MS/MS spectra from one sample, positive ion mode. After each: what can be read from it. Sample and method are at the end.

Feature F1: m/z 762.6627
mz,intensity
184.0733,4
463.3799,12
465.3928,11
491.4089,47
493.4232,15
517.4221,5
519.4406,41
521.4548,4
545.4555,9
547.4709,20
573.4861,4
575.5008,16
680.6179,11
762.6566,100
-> The ion is C47H88NO6+. Likely class: Glycerolipids. (p = 0.99). Retention time: 9.3 min.
Fragment ions: 762.6566 precursor | 680.6179 C42H82NO5+ | 575.5008 C37H67O4+ | 573.4861 C37H65O4+ | 547.4709 C35H63O4+ | 545.4555 C35H61O4+ | 521.4548 C33H61O4+ | 519.4406 C33H59O4+ | 493.4232 C31H57O4+ | 491.4089 C31H55O4+ | 465.3928 C29H53O4+ | 463.3799 C29H51O4+

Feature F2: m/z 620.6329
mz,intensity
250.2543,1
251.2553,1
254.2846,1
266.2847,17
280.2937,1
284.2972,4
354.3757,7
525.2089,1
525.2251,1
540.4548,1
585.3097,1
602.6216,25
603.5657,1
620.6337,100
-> The ion is C41H82NO2+. Likely class: Sphingolipids. (p = 1.00). Retention time: 8.8 min.
Fragment ions: 620.6337 precursor | 602.6216 C41H80NO+ | 354.3757 C23H48NO+ | 284.2972 C18H38NO+ | 266.2847 C18H36N+ | 254.2846 C17H36N+

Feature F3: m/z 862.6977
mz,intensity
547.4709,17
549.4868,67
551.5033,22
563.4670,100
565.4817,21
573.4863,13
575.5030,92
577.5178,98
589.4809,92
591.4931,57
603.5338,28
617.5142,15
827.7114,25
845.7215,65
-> Ion formula probably C55H92NO6+. Retention time: 9.5 min.
Fragment ions: 617.5142 C39H69O5+ | 603.5338 C39H71O4+ | 589.4809 C37H65O5+ | 577.5178 C37H69O4+ | 575.5030 C37H67O4+ | 573.4863 C37H65O4+ | 565.4817 C35H65O5+ | 563.4670 C35H63O5+ | 551.5033 C35H67O4+ | 549.4868 C35H65O4+ | 547.4709 C35H63O4+

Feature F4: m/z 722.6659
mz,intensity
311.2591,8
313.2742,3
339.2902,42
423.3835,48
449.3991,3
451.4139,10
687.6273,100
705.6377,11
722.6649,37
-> Head-group and chain ions give diacylglycerol: DG 18:1_24:1, C45H84O5, [M+NH4]+. Double-bond positions are not determined. Retention time: 9.3 min.
Fragment ions: 722.6649 precursor | 705.6377 C45H85O5+ | 687.6273 C45H83O4+ | 451.4139 C29H55O3+ | 423.3835 C27H51O3+ | 339.2902 C21H39O3+ | 311.2591 C19H35O3+

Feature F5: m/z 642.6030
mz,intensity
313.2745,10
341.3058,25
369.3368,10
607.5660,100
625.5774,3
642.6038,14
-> diacylglycerol; DG 36:0; C39H76O5; [M+NH4]+. Only the total of carbons and double bonds is known. Retention time: 8.9 min.
Fragment ions: 642.6038 precursor | 607.5660 C39H75O4+ | 369.3368 C23H45O3+ | 341.3058 C21H41O3+ | 313.2745 C19H37O3+

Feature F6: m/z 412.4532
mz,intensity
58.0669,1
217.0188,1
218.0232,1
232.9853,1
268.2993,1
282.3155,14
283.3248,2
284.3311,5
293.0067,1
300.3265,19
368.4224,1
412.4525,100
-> Likely formula C27H58NO ([M]+, ion C27H58NO+). Likely class: Organonitrogen compounds. (p = 0.92). Retention time: 9.2 min.
Fragment ions: 412.4525 precursor | 300.3265 C19H42NO+ | 284.3311 C19H42N+ | 282.3155 C19H40N+

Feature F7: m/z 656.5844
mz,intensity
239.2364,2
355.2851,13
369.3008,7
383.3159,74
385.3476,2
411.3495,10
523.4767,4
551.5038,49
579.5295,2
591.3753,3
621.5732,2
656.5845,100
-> [M+NH4]+ of TG 36:0, C39H74O6 (rule-based lipid annotation). Only the total of carbons and double bonds is known. Retention time: 8.9 min.
Fragment ions: 656.5845 precursor | 551.5038 C35H67O4+ | 411.3495 C25H47O4+ | 383.3159 C23H43O4+ | 369.3008 C22H41O4+ | 355.2851 C21H39O4+

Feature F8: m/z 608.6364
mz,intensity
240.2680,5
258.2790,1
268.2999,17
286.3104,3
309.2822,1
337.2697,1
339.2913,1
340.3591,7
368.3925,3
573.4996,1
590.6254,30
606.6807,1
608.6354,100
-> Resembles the [M+H]+ spectrum of Cer 40:0;O2 (m/z 624.6289); the precursor differs by -O. Likely C40H81NO2, observed as [M+H]+. Probably one oxygen fewer (a deoxy form); the site is not known. Treat the relationship as a lead only. Retention time: 9.0 min.
Fragment ions: 608.6354 precursor | 590.6254 C40H80NO+ | 340.3591 C22H46NO+ | 286.3104 C18H40NO+ | 268.2999 C18H38N+ | 258.2790 C16H36NO+ | 240.2680 C16H34N+

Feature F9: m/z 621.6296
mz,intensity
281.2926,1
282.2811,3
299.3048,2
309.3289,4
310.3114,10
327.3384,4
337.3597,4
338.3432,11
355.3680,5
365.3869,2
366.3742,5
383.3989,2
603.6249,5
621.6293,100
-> Likely formula C40H80N2O2 ([M+H]+, ion C40H81N2O2+). (p = 0.97). Retention time: 8.8 min.
Possible structures for C40H80N2O2 [M+H]+ (probability): CCCCCCCCCCCCCCCCCCCC(=O)NCCNC(=O)CCCCCCCCCCCCCCCCC (in silico): 0.21 | other: 0.79
Fragment ions: 621.6293 precursor | 383.3989 C24H51N2O+ | 366.3742 C24H48NO+ | 355.3680 C22H47N2O+ | 338.3432 C22H44NO+ | 337.3597 C22H45N2+ | 327.3384 C20H43N2O+ | 310.3114 C20H40NO+ | 309.3289 C20H41N2+ | 299.3048 C18H39N2O+ | 282.2811 C18H36NO+

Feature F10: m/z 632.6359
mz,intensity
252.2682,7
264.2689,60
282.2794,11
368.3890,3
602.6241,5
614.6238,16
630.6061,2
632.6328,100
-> The ion is C42H82NO2+. (p = 1.00). Retention time: 9.0 min.
Fragment ions: 632.6328 precursor | 614.6238 C42H80NO+ | 602.6241 C41H80NO+ | 368.3890 C24H50NO+ | 282.2794 C18H36NO+ | 264.2689 C18H34N+ | 252.2682 C17H34N+

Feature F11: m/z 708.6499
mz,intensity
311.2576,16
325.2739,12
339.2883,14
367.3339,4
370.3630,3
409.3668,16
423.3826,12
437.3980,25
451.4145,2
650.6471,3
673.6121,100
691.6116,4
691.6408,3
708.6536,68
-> Fragments are those of a diacylglycerol. Mass fits DG 41:2, C44H82O5, as [M+NH4]+. Retention time: 9.2 min.
Fragment ions: 708.6536 precursor | 673.6121 C44H81O4+ | 437.3980 C28H53O3+ | 423.3826 C27H51O3+ | 409.3668 C26H49O3+ | 339.2883 C21H39O3+ | 325.2739 C20H37O3+ | 311.2576 C19H35O3+

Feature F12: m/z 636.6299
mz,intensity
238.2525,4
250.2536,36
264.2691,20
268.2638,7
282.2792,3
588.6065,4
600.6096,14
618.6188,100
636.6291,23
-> The ion is C41H82NO3+. (p = 1.00). Retention time: 8.8 min.
Fragment ions: 636.6291 precursor | 618.6188 C41H80NO2+ | 600.6096 C41H78NO+ | 268.2638 C17H34NO+ | 264.2691 C18H34N+ | 250.2536 C17H32N+

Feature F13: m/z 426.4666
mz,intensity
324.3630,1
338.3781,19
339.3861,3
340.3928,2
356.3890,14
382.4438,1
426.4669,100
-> The ion is C28H60NO+. (p = 0.98). Retention time: 9.5 min.
Fragment ions: 426.4669 precursor | 382.4438 C26H56N+ | 356.3890 C23H50NO+ | 340.3928 C23H50N+ | 338.3781 C23H48N+

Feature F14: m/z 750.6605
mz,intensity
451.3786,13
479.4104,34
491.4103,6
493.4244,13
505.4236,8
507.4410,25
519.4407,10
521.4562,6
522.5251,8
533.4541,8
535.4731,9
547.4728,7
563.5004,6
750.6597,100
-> The ion is C46H88NO6+. (p = 0.99). Retention time: 9.5 min.
Fragment ions: 750.6597 precursor | 547.4728 C35H63O4+ | 535.4731 C34H63O4+ | 533.4541 C34H61O4+ | 522.5251 C34H68NO2+ | 521.4562 C33H61O4+ | 519.4407 C33H59O4+ | 507.4410 C32H59O4+ | 505.4236 C32H57O4+ | 493.4244 C31H57O4+ | 491.4103 C31H55O4+ | 479.4104 C30H55O4+ | 451.3786 C28H51O4+

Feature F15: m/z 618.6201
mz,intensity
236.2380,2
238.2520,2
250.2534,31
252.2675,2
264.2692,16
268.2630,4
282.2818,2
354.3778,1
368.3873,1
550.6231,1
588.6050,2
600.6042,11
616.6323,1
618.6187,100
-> The ion is C41H80NO2+. (p = 1.00) May be an in-source fragment of F12. Retention time: 8.8 min.
Fragment ions: 618.6187 precursor | 268.2630 C17H34NO+ | 264.2692 C18H34N+ | 252.2675 C17H34N+ | 250.2534 C17H32N+ | 238.2520 C16H32N+ | 236.2380 C16H30N+

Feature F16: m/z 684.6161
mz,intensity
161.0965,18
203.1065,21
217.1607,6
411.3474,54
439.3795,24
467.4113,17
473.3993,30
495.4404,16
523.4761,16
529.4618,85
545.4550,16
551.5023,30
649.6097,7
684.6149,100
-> Level 3: TG 38:0 | C41H78O6 | [M+NH4]+. Retention time: 9.2 min.
Fragment ions: 684.6149 precursor | 551.5023 C35H67O4+ | 523.4761 C33H63O4+ | 495.4404 C31H59O4+ | 467.4113 C29H55O4+ | 439.3795 C27H51O4+ | 411.3474 C25H47O4+ | 203.1065 C13H15O2+ | 161.0965 C11H13O+

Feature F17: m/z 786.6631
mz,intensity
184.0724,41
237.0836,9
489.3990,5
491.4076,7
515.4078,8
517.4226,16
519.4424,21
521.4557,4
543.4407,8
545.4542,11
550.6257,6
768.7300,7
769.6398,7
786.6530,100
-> triacylglycerol; TG 46:5; C49H84O6; [M+NH4]+. Only the total of carbons and double bonds is known. Retention time: 9.3 min.
Fragment ions: 769.6398 C49H85O6+ | 545.4542 C35H61O4+ | 543.4407 C35H59O4+ | 521.4557 C33H61O4+ | 519.4424 C33H59O4+ | 515.4078 C33H55O4+ | 491.4076 C31H55O4+

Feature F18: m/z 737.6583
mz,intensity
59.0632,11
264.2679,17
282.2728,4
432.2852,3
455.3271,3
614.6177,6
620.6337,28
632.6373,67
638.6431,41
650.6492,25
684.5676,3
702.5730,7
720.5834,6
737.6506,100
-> Not annotated. Retention time: 8.9 min.

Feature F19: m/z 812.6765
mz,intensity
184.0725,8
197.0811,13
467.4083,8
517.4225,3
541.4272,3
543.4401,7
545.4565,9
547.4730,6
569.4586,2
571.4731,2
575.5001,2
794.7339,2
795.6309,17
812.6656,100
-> triacylglycerol; TG 48:6; C51H86O6; [M+NH4]+. Only the total of carbons and double bonds is known. Retention time: 9.5 min.
Fragment ions: 571.4731 C37H63O4+ | 569.4586 C37H61O4+ | 547.4730 C35H63O4+ | 545.4565 C35H61O4+ | 543.4401 C35H59O4+ | 541.4272 C35H57O4+ | 467.4083 C29H55O4+ | 197.0811 C10H13O4+

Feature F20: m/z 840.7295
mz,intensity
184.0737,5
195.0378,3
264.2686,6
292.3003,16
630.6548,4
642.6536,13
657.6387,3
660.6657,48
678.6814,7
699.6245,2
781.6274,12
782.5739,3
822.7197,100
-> Likely formula C50H97NO8 ([M+H]+, ion C50H98NO8+). (p = 0.97). Retention time: 8.8 min.
Fragment ions: 822.7197 C50H96NO7+ | 678.6814 C44H88NO3+ | 660.6657 C44H86NO2+ | 642.6536 C44H84NO+ | 292.3003 C20H38N+ | 264.2686 C18H34N+

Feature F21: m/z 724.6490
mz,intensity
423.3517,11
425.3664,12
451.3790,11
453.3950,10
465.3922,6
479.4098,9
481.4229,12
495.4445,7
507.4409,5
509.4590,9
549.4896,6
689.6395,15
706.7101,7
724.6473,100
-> [M+NH4]+ of TG 41:1, C44H82O6 (rule-based lipid annotation). Only the total of carbons and double bonds is known. Retention time: 9.5 min.
Fragment ions: 724.6473 precursor | 549.4896 C35H65O4+ | 509.4590 C32H61O4+ | 507.4409 C32H59O4+ | 495.4445 C31H59O4+ | 479.4098 C30H55O4+ | 465.3922 C29H53O4+ | 453.3950 C28H53O4+ | 451.3790 C28H51O4+ | 425.3664 C26H49O4+

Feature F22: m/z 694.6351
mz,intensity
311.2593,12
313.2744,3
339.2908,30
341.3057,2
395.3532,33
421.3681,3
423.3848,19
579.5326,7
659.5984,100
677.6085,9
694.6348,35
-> [M+NH4]+ of DG 40:2, C43H80O5 (rule-based lipid annotation). Retention time: 9.0 min.
Fragment ions: 694.6348 precursor | 677.6085 C43H81O5+ | 659.5984 C43H79O4+ | 579.5326 C37H71O4+ | 423.3848 C27H51O3+ | 395.3532 C25H47O3+ | 339.2908 C21H39O3+ | 311.2593 C19H35O3+

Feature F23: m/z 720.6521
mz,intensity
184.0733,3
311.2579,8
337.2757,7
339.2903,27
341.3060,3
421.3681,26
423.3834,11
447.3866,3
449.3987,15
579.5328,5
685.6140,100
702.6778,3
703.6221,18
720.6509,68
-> diacylglycerol; DG 42:3; C45H82O5; [M+NH4]+. Sum composition; the individual chains are not resolved. Retention time: 9.1 min.
Fragment ions: 720.6509 precursor | 703.6221 C45H83O5+ | 685.6140 C45H81O4+ | 579.5328 C37H71O4+ | 449.3987 C29H53O3+ | 423.3834 C27H51O3+ | 421.3681 C27H49O3+ | 339.2903 C21H39O3+ | 337.2757 C21H37O3+ | 311.2579 C19H35O3+

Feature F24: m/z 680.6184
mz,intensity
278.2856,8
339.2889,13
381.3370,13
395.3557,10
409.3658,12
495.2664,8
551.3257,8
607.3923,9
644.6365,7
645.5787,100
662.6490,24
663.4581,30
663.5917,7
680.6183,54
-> Likely formula C42H78O5 ([M+NH4]+, ion C42H82NO5+). (p = 0.97). Retention time: 8.8 min.
Fragment ions: 680.6183 precursor | 663.5917 C42H79O5+ | 645.5787 C42H77O4+ | 409.3658 C26H49O3+ | 381.3370 C24H45O3+ | 339.2889 C21H39O3+ | 278.2856 C19H36N+

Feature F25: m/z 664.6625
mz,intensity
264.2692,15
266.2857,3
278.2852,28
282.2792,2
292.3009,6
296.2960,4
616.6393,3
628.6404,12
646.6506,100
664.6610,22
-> The ion is C43H86NO3+. Likely class: Sphingolipids. (p = 1.00). Retention time: 9.1 min.
Fragment ions: 664.6610 precursor | 646.6506 C43H84NO2+ | 628.6404 C43H82NO+ | 296.2960 C19H38NO+ | 292.3009 C20H38N+ | 278.2852 C19H36N+ | 264.2692 C18H34N+

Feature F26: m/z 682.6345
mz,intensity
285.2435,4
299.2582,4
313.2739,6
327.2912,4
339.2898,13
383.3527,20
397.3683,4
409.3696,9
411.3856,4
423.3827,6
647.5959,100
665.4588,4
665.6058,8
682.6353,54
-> Ion formula probably C42H84NO5+. Retention time: 9.1 min.
Fragment ions: 682.6353 precursor | 665.6058 C42H81O5+ | 647.5959 C42H79O4+ | 423.3827 C27H51O3+ | 411.3856 C26H51O3+ | 409.3696 C26H49O3+ | 397.3683 C25H49O3+ | 383.3527 C24H47O3+ | 339.2898 C21H39O3+ | 313.2739 C19H37O3+ | 299.2582 C18H35O3+

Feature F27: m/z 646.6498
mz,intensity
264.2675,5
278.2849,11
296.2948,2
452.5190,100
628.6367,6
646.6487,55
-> The ion is C43H84NO2+. Likely class: Sphingolipids. (p = 0.92). Retention time: 9.1 min.
Fragment ions: 646.6487 precursor | 628.6367 C43H82NO+ | 452.5190 C31H66N+ | 278.2849 C19H36N+ | 264.2675 C18H34N+

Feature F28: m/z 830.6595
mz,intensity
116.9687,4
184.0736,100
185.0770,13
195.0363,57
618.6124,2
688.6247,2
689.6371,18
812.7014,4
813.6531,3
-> Level 4: C47H93NO8P+. Retention time: 8.8 min.
Fragment ions: 184.0736 C5H15NO4P+

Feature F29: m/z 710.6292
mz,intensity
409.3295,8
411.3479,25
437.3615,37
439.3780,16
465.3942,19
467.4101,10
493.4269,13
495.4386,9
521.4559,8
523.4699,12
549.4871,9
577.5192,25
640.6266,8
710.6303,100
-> The ion is C43H84NO6+. Likely class: Glycerolipids. (p = 1.00). Retention time: 9.3 min.
Fragment ions: 710.6303 precursor | 640.6266 C40H82NO4+ | 577.5192 C37H69O4+ | 549.4871 C35H65O4+ | 523.4699 C33H63O4+ | 521.4559 C33H61O4+ | 495.4386 C31H59O4+ | 493.4269 C31H57O4+ | 467.4101 C29H55O4+ | 465.3942 C29H53O4+ | 439.3780 C27H51O4+ | 437.3615 C27H49O4+ | 411.3479 C25H47O4+ | 409.3295 C25H45O4+

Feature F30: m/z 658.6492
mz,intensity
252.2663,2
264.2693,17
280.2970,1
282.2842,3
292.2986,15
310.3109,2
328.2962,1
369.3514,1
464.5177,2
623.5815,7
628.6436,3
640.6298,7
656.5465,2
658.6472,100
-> [M+H-H2O]+ of Cer 44:2;O2, C44H85NO3 (rule-based lipid annotation). Retention time: 9.0 min.
Fragment ions: 658.6472 precursor | 628.6436 C43H82NO+ | 464.5177 C32H66N+ | 310.3109 C20H40NO+ | 292.2986 C20H38N+ | 264.2693 C18H34N+

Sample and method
Sample origin: Homo sapiens
Sample: material: cultured liver cells; strain: Huh-7; method: positive mode QTOF
Study: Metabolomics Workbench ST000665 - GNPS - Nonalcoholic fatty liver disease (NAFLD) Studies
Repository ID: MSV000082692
